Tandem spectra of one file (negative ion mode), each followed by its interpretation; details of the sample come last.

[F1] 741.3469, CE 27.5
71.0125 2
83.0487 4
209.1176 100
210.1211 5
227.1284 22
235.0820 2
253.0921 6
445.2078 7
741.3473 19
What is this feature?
No confident match or formula.

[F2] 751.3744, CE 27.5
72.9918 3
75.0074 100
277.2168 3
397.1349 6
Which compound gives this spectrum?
Unknown.

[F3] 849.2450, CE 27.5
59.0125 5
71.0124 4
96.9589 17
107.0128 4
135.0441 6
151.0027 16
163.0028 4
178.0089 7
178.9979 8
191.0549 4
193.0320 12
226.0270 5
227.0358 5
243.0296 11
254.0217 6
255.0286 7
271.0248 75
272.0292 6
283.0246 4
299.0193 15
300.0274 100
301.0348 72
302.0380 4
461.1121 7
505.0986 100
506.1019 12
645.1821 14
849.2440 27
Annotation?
Likely formula C39H46O21 ([M-H]-, ion C39H45O21-). Likely class: Flavonoids. (p = 0.95).
Peak assignments: 227.0358 C13H7O4-; 243.0296 C13H7O5-; 300.0274 C15H8O7-•; 301.0348 C15H9O7-; 505.0986 C23H21O13-; 645.1821 C31H33O15-; 849.2440 C39H45O21- (precursor)

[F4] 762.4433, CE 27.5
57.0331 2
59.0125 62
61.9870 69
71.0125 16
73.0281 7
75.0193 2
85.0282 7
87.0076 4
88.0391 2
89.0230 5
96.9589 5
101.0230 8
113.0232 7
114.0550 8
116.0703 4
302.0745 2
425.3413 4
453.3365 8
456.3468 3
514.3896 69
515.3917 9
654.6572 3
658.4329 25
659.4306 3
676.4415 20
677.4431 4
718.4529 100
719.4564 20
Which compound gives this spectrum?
Composition C41H64NO12-; not identified further. (p = 0.98).
Peak assignments: 453.3365 C30H45O3-; 514.3896 C32H52NO4-; 658.4329 C38H60NO8- (loss of C3H4O4); 718.4529 C40H64NO10- (loss of CO2)

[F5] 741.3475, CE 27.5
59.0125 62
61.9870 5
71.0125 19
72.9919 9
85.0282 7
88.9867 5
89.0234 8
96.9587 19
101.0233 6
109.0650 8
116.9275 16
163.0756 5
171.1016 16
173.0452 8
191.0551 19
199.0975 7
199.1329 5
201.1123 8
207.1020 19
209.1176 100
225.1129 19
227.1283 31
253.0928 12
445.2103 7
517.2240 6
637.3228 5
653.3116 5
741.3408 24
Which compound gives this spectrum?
Unassigned.

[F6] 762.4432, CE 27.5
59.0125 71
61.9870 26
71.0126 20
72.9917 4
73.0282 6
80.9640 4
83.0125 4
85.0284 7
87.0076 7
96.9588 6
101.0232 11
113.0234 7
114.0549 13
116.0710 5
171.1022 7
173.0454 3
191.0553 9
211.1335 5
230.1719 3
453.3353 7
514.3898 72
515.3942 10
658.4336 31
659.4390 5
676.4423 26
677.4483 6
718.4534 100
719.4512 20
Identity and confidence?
Composition C41H64NO12-; not identified further. (p = 0.98).
Peak assignments: 116.0710 C5H10NO2-; 171.1022 C9H15O3-; 191.0553 C7H11O6-; 211.1335 C12H19O3-; 514.3898 C32H52NO4-; 658.4336 C38H60NO8- (loss of C3H4O4); 676.4423 C38H62NO9- (loss of C3H2O3); 718.4534 C40H64NO10- (loss of CO2)

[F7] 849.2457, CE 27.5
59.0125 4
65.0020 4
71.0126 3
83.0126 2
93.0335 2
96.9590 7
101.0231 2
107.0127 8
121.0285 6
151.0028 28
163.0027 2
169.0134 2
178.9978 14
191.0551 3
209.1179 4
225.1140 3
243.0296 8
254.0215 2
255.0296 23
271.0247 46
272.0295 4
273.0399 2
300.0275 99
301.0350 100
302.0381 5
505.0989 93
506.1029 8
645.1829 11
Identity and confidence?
Likely formula C39H46O21 ([M-H]-, ion C39H45O21-). Likely class: Flavonoids. (p = 0.96).
Peak assignments: 209.1179 C12H17O3-; 243.0296 C13H7O5-; 300.0275 C15H8O7-•; 301.0350 C15H9O7-; 505.0989 C23H21O13-; 645.1829 C31H33O15-

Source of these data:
Source given for the study: Vachellia farnesiana
Mass spectrometer: Q Exactive
Study: Reference metabolome of Vachellia farnesiana, several tissues, redundant spectra removed
